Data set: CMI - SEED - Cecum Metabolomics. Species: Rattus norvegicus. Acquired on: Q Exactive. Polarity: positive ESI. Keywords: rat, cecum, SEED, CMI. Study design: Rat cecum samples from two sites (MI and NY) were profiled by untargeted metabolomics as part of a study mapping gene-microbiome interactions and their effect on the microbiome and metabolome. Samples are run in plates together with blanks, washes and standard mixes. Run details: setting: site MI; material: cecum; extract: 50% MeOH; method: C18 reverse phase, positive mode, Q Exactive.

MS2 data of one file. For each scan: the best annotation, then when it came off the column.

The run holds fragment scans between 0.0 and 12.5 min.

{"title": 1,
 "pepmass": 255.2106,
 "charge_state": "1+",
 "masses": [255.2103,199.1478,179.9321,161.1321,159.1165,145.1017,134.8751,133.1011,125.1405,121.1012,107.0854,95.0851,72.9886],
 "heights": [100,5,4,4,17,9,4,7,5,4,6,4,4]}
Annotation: Ion formula C19H27+; adduct and structure open. Likely class: Steroids and steroid derivatives. Elutes at 3.53 min.
Possible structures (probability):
CC12CCC3C(CCC4CC(O)CCC43C)C1=CCC2O as [M+H-2H2O]+ (15%)
CC12C=CCC1C1C(O)CC3CC(O)CCC3(C)C1CC2 as [M+H-2H2O]+ (6%)
CC12CCCC=C1C=CC1C2CCC2(C)C(O)CCC12 as [M+H-H2O]+ (6%)
not listed (73%)
Assigned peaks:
95.0851 = C7H11+
107.0854 = C8H11+
121.1012 = C9H13+
133.1011 = C10H13+
145.1017 = C11H13+
159.1165 = C12H15+
161.1321 = C12H17+
199.1478 = C15H19+
255.2103 = precursor

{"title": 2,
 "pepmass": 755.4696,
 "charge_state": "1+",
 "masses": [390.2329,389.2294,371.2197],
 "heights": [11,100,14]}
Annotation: Ion formula C42H68NaO10+; adduct and structure open. Likely class: Fatty Acyls. Elutes at 3.32 min.
Assigned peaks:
371.2197 = C21H32NaO4+
389.2294 = C21H34NaO5+

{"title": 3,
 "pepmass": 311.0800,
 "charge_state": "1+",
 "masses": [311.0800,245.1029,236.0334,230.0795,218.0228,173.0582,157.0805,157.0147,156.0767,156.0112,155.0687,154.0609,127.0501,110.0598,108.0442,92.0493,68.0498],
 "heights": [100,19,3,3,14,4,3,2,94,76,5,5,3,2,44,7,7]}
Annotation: Putatively Sulfadimethoxine (C12H14N4O4S, [M+H]+): O(C)c1nc(NS(=O)(=O)c2ccc(N)cc2)cc(OC)n1 Ambiguous: Sulfadoxine (COc1ncnc(NS(=O)(=O)c2ccc(N)cc2)c1OC) fits too. Class: Benzenoids / Benzene and substituted derivatives. Elutes at 3.61 min.
Assigned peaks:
92.0493 = C6H6N+
108.0442 = C6H6NO+
110.0598 = C6H8NO+
127.0501 = C5H7N2O2+
154.0609 = C6H8N3O2+
156.0112 = C6H6NO2S+
156.0767 = C6H10N3O2+
218.0228 = C6H8N3O4S+
245.1029 = C12H13N4O2+
311.0800 = precursor

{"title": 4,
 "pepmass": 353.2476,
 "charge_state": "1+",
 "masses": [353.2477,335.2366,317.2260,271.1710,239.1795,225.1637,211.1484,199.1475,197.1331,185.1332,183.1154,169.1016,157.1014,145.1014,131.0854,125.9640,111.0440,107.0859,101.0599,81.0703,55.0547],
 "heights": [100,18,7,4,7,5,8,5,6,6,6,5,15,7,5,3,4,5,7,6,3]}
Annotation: Ion formula C24H33O2+; adduct and structure open. Likely class: Steroids and steroid derivatives. Elutes at 3.94 min.
Assigned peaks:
55.0547 = C4H7+
81.0703 = C6H9+
101.0599 = C5H9O2+
107.0859 = C8H11+
111.0440 = C6H7O2+
131.0854 = C10H11+
145.1014 = C11H13+
157.1014 = C12H13+
169.1016 = C13H13+
185.1332 = C14H17+
197.1331 = C15H17+
199.1475 = C15H19+
211.1484 = C16H19+
225.1637 = C17H21+
239.1795 = C18H23+
317.2260 = C24H29+
335.2366 = C24H31O+
353.2477 = precursor

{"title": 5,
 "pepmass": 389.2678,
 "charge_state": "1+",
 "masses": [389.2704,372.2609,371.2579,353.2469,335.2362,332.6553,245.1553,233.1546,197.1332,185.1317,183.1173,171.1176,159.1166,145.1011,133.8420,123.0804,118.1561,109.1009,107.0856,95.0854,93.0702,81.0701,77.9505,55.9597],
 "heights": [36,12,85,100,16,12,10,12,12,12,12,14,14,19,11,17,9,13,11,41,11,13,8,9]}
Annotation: Ion formula C24H37O4+; adduct and structure open. Likely class: Steroids and steroid derivatives. Elutes at 3.64 min.
Assigned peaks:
81.0701 = C6H9+
93.0702 = C7H9+
95.0854 = C7H11+
107.0856 = C8H11+
109.1009 = C8H13+
123.0804 = C8H11O+
145.1011 = C11H13+
159.1166 = C12H15+
171.1176 = C13H15+
183.1173 = C14H15+
185.1317 = C14H17+
197.1332 = C15H17+
335.2362 = C24H31O+
353.2469 = C24H33O2+
371.2579 = C24H35O3+
389.2704 = precursor

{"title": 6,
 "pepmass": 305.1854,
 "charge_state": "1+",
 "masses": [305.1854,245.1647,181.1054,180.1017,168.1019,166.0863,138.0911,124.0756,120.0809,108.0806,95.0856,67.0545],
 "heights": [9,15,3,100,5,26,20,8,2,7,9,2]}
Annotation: Ion formula C17H25N2O3+; adduct and structure open. Elutes at 3.44 min.
Assigned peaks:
95.0856 = C7H11+
108.0806 = C7H10N+
124.0756 = C7H10NO+
138.0911 = C8H12NO+
166.0863 = C9H12NO2+
168.1019 = C9H14NO2+
180.1017 = C10H14NO2+
245.1647 = C15H21N2O+
305.1854 = precursor

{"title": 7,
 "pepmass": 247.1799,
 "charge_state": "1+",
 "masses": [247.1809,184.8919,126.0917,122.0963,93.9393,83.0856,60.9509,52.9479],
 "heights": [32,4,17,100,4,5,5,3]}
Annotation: Ion formula C15H23N2O+; adduct and structure open. Elutes at 4.10 min.
Assigned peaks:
83.0856 = C6H11+
122.0963 = C8H12N+
126.0917 = C7H12NO+
247.1809 = precursor

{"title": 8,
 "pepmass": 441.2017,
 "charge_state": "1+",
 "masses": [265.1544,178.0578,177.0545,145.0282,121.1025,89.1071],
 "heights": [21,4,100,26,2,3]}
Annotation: [M+H]+ of C24H28N2O6: Diferuloyl putrescine, COc1cc(C=CC(=O)NCCCCNC(=O)C=Cc2ccc(O)c(OC)c2)ccc1O. Likely class: Cinnamic acids and derivatives. Elutes at 3.78 min.
Possible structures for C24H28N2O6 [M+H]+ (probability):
Diferuloyl putrescine, COc1cc(C=CC(=O)NCCCCNC(=O)C=Cc2ccc(O)c(OC)c2)ccc1O (95%)
not listed (5%)
Assigned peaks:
145.0282 = C9H5O2+
177.0545 = C10H9O3+ feruloyl acylium
265.1544 = C14H21N2O3+ (*NCCCCNC(=O)C=Cc1ccc(O)c(OC)c1)

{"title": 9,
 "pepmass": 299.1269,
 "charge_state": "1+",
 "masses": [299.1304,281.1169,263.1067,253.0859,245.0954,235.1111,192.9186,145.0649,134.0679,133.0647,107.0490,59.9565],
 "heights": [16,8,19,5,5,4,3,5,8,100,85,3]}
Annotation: Putatively Enterolactone (C18H18O4, [M+H]+): C1OC(=O)C(Cc2cccc(O)c2)C1Cc1cccc(O)c1. Class: Lignans, neolignans and related compounds / Furanoid lignans. Elutes at 3.59 min.
Assigned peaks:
107.0490 = C7H7O+ (*Cc1cccc(O)c1)
133.0647 = C9H9O+
145.0649 = C10H9O+
235.1111 = C17H15O+
245.0954 = C18H13O+
263.1067 = C18H15O2+
281.1169 = C18H17O3+
299.1304 = precursor

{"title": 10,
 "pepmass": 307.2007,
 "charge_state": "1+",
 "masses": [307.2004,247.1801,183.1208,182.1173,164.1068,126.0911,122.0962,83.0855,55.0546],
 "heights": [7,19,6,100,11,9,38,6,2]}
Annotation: Best ion formula, uncertain: C17H27N2O3+. Elutes at 4.09 min.
Assigned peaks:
83.0855 = C6H11+
122.0962 = C8H12N+
126.0911 = C7H12NO+
164.1068 = C10H14NO+
182.1173 = C10H16NO2+
247.1801 = C15H23N2O+
307.2004 = precursor

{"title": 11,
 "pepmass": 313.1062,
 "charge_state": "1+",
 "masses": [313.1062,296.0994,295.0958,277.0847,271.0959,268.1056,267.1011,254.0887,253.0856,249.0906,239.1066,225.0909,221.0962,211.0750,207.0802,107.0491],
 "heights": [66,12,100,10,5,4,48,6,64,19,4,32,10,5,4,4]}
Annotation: C18H17O5+; most likely C18H16O5 as [M+H]+. No structure assigned. Elutes at 3.38 min.
Assigned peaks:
207.0802 = C15H11O+
211.0750 = C14H11O2+
221.0962 = C16H13O+
225.0909 = C15H13O2+
249.0906 = C17H13O2+
253.0856 = C16H13O3+
267.1011 = C17H15O3+
271.0959 = C16H15O4+
277.0847 = C18H13O3+
295.0958 = C18H15O4+
313.1062 = precursor

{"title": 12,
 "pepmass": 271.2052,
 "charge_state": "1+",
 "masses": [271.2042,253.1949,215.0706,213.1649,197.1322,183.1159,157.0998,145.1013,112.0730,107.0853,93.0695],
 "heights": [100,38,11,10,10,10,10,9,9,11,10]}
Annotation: Ion formula C19H27O+; adduct and structure open. Elutes at 3.36 min.
Possible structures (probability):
CC1=CC2=CCC3C(CCC4(C)C(=O)CCC34)C2CC1 as [M+H]+ (17%)
CC12CC=C3C=C4CCCCC4CCC3C1CCC2=O as [M+H]+ (10%)
CC12CCC3C(=CC=C4CCCCC43C)C1CCC2=O as [M+H]+ (7%)
Dehydroepiandrosterone, CC12CCC3C(CC=C4CC(O)CCC43C)C1CCC2=O as [M+H-H2O]+ (7%)
Androsta-3,5-dien-17-one, CC12CCC3C(CC=C4C=CCCC43C)C1CCC2=O as [M+H]+ (6%)
not listed (53%)
Assigned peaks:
93.0695 = C7H9+
107.0853 = C8H11+
145.1013 = C11H13+
183.1159 = C14H15+
197.1322 = C15H17+
253.1949 = C19H25+
271.2042 = precursor

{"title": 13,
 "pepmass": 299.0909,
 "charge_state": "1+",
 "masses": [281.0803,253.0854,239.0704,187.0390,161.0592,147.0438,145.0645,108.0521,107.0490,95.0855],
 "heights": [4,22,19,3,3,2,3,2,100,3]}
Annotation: Ion formula C17H15O5+; adduct and structure open. Elutes at 3.49 min.
Assigned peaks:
107.0490 = C7H7O+
239.0704 = C15H11O3+
253.0854 = C16H13O3+

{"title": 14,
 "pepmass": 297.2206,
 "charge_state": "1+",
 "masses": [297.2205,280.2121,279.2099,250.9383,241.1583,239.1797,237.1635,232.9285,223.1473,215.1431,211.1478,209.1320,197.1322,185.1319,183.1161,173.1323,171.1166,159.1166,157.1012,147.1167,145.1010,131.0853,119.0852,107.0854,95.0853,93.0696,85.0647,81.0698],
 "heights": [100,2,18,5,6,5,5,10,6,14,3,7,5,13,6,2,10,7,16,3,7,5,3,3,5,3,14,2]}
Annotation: Ion formula C21H29O+; adduct and structure open. Likely class: Steroids and steroid derivatives. Possibly formed in the source. Elutes at 3.99 min.
Assigned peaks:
81.0698 = C6H9+
85.0647 = C5H9O+
93.0696 = C7H9+
95.0853 = C7H11+
107.0854 = C8H11+
119.0852 = C9H11+
131.0853 = C10H11+
145.1010 = C11H13+
147.1167 = C11H15+
157.1012 = C12H13+
159.1166 = C12H15+
171.1166 = C13H15+
173.1323 = C13H17+
183.1161 = C14H15+
185.1319 = C14H17+
197.1322 = C15H17+
209.1320 = C16H17+
211.1478 = C16H19+
215.1431 = C15H19O+
223.1473 = C17H19+
237.1635 = C18H21+
239.1797 = C18H23+
241.1583 = C17H21O+
279.2099 = C21H27+
297.2205 = precursor

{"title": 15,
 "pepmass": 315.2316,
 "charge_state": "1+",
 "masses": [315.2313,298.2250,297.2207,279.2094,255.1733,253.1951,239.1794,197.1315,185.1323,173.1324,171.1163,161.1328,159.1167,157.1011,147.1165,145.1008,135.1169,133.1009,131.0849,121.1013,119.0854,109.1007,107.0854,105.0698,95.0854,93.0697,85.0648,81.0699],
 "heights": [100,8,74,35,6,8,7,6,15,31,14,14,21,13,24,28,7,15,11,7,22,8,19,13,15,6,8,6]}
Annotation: Ion formula C21H31O2+; adduct and structure open. Likely class: Steroids and steroid derivatives. Elutes at 4.00 min.
Possible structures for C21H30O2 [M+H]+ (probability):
CC(=O)C1CCC2=C3CC=C4CC(O)CCC4(C)C3CCC21C (24%)
not listed (76%)
Assigned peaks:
81.0699 = C6H9+
85.0648 = C5H9O+
93.0697 = C7H9+
95.0854 = C7H11+
105.0698 = C8H9+
107.0854 = C8H11+
109.1007 = C8H13+
119.0854 = C9H11+
121.1013 = C9H13+
131.0849 = C10H11+
133.1009 = C10H13+
135.1169 = C10H15+
145.1008 = C11H13+
147.1165 = C11H15+
157.1011 = C12H13+
159.1167 = C12H15+
161.1328 = C12H17+
171.1163 = C13H15+
173.1324 = C13H17+
185.1323 = C14H17+
197.1315 = C15H17+
239.1794 = C18H23+
253.1951 = C19H25+
255.1733 = C18H23O+
297.2207 = C21H29O+
315.2313 = precursor

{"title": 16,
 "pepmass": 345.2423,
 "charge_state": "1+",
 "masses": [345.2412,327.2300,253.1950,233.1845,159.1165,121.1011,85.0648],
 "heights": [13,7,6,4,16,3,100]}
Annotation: Ion formula C22H33O3+; adduct and structure open. Elutes at 3.95 min.
Assigned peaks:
85.0648 = C5H9O+
159.1165 = C12H15+
253.1950 = C19H25+
345.2412 = precursor

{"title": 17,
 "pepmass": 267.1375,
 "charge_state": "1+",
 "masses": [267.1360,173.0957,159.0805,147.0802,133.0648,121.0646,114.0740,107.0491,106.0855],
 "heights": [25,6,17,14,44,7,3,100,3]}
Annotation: Ion formula C18H19O2+; adduct and structure open. Elutes at 3.69 min.
Assigned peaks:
107.0491 = C7H7O+
121.0646 = C8H9O+
133.0648 = C9H9O+
147.0802 = C10H11O+
159.0805 = C11H11O+
173.0957 = C12H13O+
267.1360 = precursor

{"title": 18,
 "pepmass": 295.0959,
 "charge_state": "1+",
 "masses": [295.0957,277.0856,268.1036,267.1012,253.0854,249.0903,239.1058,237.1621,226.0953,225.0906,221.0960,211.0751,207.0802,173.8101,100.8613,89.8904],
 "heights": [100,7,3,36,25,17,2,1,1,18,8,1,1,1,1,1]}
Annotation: Ion formula C18H15O4+; adduct and structure open. Elutes at 3.37 min.
Assigned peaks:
221.0960 = C16H13O+
225.0906 = C15H13O2+
239.1058 = C16H15O2+
249.0903 = C17H13O2+
253.0854 = C16H13O3+
267.1012 = C17H15O3+
277.0856 = C18H13O3+
295.0957 = precursor

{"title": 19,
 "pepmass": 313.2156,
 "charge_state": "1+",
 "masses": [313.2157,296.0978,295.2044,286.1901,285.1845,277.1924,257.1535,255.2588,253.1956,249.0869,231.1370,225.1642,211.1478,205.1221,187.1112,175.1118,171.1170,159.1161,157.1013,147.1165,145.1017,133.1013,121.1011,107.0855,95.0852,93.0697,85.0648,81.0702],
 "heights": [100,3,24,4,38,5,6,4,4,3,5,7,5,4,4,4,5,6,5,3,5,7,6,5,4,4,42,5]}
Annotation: Ion formula C21H29O2+; adduct and structure open. Likely class: Steroids and steroid derivatives. Elutes at 3.54 min.
Assigned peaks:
81.0702 = C6H9+
85.0648 = C5H9O+
93.0697 = C7H9+
95.0852 = C7H11+
107.0855 = C8H11+
121.1011 = C9H13+
133.1013 = C10H13+
145.1017 = C11H13+
147.1165 = C11H15+
157.1013 = C12H13+
159.1161 = C12H15+
171.1170 = C13H15+
175.1118 = C12H15O+
187.1112 = C13H15O+
205.1221 = C13H17O2+
211.1478 = C16H19+
225.1642 = C17H21+
231.1370 = C15H19O2+
253.1956 = C19H25+
257.1535 = C17H21O2+
285.1845 = C19H25O2+
295.2044 = C21H27O+
313.2157 = precursor

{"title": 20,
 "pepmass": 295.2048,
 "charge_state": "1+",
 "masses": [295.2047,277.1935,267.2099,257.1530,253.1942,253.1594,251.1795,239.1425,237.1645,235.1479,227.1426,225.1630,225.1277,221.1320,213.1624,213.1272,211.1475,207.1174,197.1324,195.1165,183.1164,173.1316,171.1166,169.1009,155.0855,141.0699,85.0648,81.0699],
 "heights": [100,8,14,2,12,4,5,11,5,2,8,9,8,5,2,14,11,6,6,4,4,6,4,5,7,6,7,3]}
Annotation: Ion formula C21H27O+; adduct and structure open. Elutes at 4.06 min.
Assigned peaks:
81.0699 = C6H9+
85.0648 = C5H9O+
141.0699 = C11H9+
155.0855 = C12H11+
169.1009 = C13H13+
171.1166 = C13H15+
173.1316 = C13H17+
183.1164 = C14H15+
195.1165 = C15H15+
197.1324 = C15H17+
207.1174 = C16H15+
211.1475 = C16H19+
213.1272 = C15H17O+
221.1320 = C17H17+
225.1277 = C16H17O+
225.1630 = C17H21+
227.1426 = C16H19O+
235.1479 = C18H19+
237.1645 = C18H21+
239.1425 = C17H19O+
251.1795 = C19H23+
253.1594 = C18H21O+
253.1942 = C19H25+
267.2099 = C20H27+
295.2047 = precursor
